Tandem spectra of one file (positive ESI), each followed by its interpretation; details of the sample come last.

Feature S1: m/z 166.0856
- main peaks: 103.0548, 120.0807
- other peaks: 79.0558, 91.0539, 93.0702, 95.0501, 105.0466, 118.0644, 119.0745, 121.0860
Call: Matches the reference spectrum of Phenylalanine. Formula C9H11NO2, ion [M+H]+, structure NC(Cc1ccccc1)C(=O)O. Class: Carboxylic acids and derivatives. Elutes at 31 s.
Peaks: 91.0539 = C7H7+ benzyl/tropylium; 93.0702 = C7H9+ (*Cc1ccccc1); 103.0548 = C8H7+; 120.0807 = C8H10N+ phenylalanine immonium

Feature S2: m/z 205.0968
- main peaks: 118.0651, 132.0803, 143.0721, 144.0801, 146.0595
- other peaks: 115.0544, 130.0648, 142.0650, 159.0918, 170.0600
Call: Tryptophan, C11H12N2O2, [M+H]+, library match (level 2). SMILES NC(Cc1c[nH]c2ccccc12)C(=O)O. Elutes at 56 s.
Peaks: 115.0544 = C9H7+; 118.0651 = C8H8N+ (*c1c[nH]c2ccccc12); 130.0648 = C9H8N+ indolylmethyl (quinolinium); 132.0803 = C9H10N+ (*Cc1c[nH]c2ccccc12); 142.0650 = C10H8N+; 143.0721 = C10H9N+•; 144.0801 = C10H10N+; 146.0595 = C9H8NO+; 159.0918 = C10H11N2+ tryptophan immonium; 170.0600 = C11H8NO+

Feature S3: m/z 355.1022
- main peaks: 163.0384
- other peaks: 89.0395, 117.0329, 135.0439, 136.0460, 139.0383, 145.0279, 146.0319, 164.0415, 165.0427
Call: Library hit: Chlorogenic Acid; C16H18O9; [M+H]+; O=C(C=Cc1ccc(O)c(O)c1)OC1CC(O)(C(=O)O)CC(O)C1O. Alternative with the same formula: Cryptochlorogenic acid (O=C(C=Cc1ccc(O)c(O)c1)OC1C(O)CC(O)(C(=O)O)CC1O). Compound class: Organooxygen compounds. Elutes at 130 s.
Peaks: 117.0329 = C8H5O+; 135.0439 = C8H7O2+; 145.0279 = C9H5O2+; 163.0384 = C9H7O3+

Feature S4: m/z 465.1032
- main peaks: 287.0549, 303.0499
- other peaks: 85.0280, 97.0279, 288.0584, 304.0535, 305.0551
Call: Ion formula C21H21O12+; adduct and structure open. Likely class: Flavonoids. Estimated probability 1.00. Elutes at 228 s.
Peaks: 287.0549 = C15H11O6+; 303.0499 = C15H11O7+

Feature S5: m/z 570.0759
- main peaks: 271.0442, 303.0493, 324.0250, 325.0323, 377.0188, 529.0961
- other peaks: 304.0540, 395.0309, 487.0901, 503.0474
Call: Not annotated. Elutes at 237 s.

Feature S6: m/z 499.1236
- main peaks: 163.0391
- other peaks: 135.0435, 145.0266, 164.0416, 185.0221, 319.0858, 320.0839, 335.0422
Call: Isochlorogenic acid A, O=C(C=Cc1ccc(O)c(O)c1)OC1CC(O)(C(=O)O)CC(OC(=O)C=Cc2ccc(O)c(O)c2)C1O or a close isomer (C25H24O12, [M+H-H2O]+). Likely class: Organooxygen compounds. Estimated probability 0.93. Elutes at 239 s.
Peaks: 135.0435 = C8H7O2+; 163.0391 = C9H7O3+
Possible structures (probability): Isochlorogenic acid A, O=C(C=Cc1ccc(O)c(O)c1)OC1CC(O)(C(=O)O)CC(OC(=O)C=Cc2ccc(O)c(O)c2)C1O as [M+H-H2O]+ 33%; 3,4-di-O-caffeoylquinic acid, O=C(C=Cc1ccc(O)c(O)c1)OC1CC(O)(C(=O)O)CC(O)C1OC(=O)C=Cc1ccc(O)c(O)c1 as [M+H-H2O]+ 6%; Cynarin, O=C(C=Cc1ccc(O)c(O)c1)OC1CC(OC(=O)C=Cc2ccc(O)c(O)c2)(C(=O)O)CC(O)C1O as [M+H-H2O]+ 6%; 3,4-Dicaffeoyl-1,5-quinolactone, O=C(C=Cc1ccc(O)c(O)c1)OC1CC2(O)CC(OC2=O)C1OC(=O)C=Cc1ccc(O)c(O)c1 as [M+H]+ 5%; something else 50%

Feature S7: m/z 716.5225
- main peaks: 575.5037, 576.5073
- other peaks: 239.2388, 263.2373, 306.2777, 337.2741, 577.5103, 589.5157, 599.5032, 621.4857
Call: [M+H]+ of PE 34:2, C39H74NO8P (rule-based lipid annotation). Elutes at 569 s.
Peaks: 306.2777 = C20H36NO+; 337.2741 = C21H37O3+; 575.5037 = C37H67O4+; 589.5157 = C38H69O4+; 621.4857 = C34H70O7P+

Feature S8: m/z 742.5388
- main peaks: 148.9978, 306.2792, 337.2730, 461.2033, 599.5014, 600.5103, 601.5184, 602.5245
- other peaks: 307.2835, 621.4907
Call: Lipid: PE 36:3 (C41H76NO8P, [M+H]+). Only the total of carbons and double bonds is known. Elutes at 588 s.
Peaks: 306.2792 = C20H36NO+; 337.2730 = C21H37O3+; 599.5014 = C39H67O4+; 600.5103 = C35H71NO4P+; 601.5184 = C39H69O4+; 621.4907 = C37H68NO4P+•

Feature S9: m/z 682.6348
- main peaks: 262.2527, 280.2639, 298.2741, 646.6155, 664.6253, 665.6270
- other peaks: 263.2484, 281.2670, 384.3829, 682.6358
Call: Ion C42H84NO5+, likely [M+H]+ of C42H83NO5; structure open. Estimated probability 0.98. Elutes at 594 s.
Peaks: 262.2527 = C18H32N+; 280.2639 = C18H34NO+; 298.2741 = C18H36NO2+; 384.3829 = C24H50NO2+; 646.6155 = C42H80NO3+; 664.6253 = C42H82NO4+; 682.6358 = C42H84NO5+ precursor

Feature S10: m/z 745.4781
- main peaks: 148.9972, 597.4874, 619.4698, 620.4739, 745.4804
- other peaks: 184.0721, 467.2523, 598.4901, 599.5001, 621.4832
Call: Ion C41H71NaO8P+, likely [M+Na]+ of C41H71O8P; structure open. Likely class: Glycerophospholipids. Estimated probability 0.94. Elutes at 602 s.
Peaks: 148.9972 = C2H7NaO4P+; 184.0721 = C9H12O4+•; 467.2523 = C23H41NaO6P+; 621.4832 = C39H66NaO4+; 745.4804 = C41H71NaO8P+ precursor
Possible structures for C41H71O8P [M+Na]+ (probability): CCC=CCC=CCC=CCCCCCCCC(=O)OC(COC(=O)CCCCCCCC=CCC=CCCCCC)COP(=O)(O)OCC 30%; something else 70%

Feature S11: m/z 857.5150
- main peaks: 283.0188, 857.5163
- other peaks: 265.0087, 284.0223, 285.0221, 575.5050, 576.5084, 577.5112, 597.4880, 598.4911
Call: Ion C43H79NaO13P+, likely [M+Na]+ of C43H79O13P; structure open. Likely class: Glycerophospholipids. Estimated probability 0.99. Elutes at 603 s.
Peaks: 283.0188 = C6H13NaO9P+; 575.5050 = C37H67O4+; 857.5163 = C43H79NaO13P+ precursor

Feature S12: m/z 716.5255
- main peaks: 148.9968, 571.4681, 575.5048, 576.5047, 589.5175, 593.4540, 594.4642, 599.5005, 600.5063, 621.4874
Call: Level 3: PE 34:2 | C39H74NO8P | [M+H]+. Elutes at 619 s.
Peaks: 575.5048 = C37H67O4+; 589.5175 = C38H69O4+; 593.4540 = C32H66O7P+; 594.4642 = C35H65NO4P+; 621.4874 = C34H70O7P+

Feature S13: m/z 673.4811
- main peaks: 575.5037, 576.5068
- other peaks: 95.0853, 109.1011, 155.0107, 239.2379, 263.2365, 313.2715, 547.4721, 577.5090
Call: Ion C37H70O8P+, likely [M+H]+ of C37H69O8P; structure open. Likely class: Glycerophospholipids. Estimated probability 0.98. Elutes at 630 s.
Peaks: 95.0853 = C7H11+; 109.1011 = C8H13+; 155.0107 = C3H8O5P+; 239.2379 = C16H31O+; 547.4721 = C35H63O4+; 575.5037 = C37H67O4+

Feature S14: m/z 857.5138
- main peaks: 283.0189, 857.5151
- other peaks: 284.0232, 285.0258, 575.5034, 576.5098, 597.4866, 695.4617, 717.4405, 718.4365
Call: Ion C43H79NaO13P+, likely [M+Na]+ of C43H79O13P; structure open. Likely class: Glycerophospholipids. Estimated probability 0.98. Elutes at 634 s.
Peaks: 283.0189 = C6H13NaO9P+; 695.4617 = C37H69NaO8P+; 857.5151 = C43H79NaO13P+ precursor

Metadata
Source given for the study: food metagenome
Instrument: maXis
Preparation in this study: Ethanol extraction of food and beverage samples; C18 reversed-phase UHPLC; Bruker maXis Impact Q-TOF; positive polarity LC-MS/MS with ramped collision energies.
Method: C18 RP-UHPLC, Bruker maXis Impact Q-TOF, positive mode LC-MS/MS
Extract: ethanol
Material: food and beverage
Project: Global Foodomics dataset 3500
Accession: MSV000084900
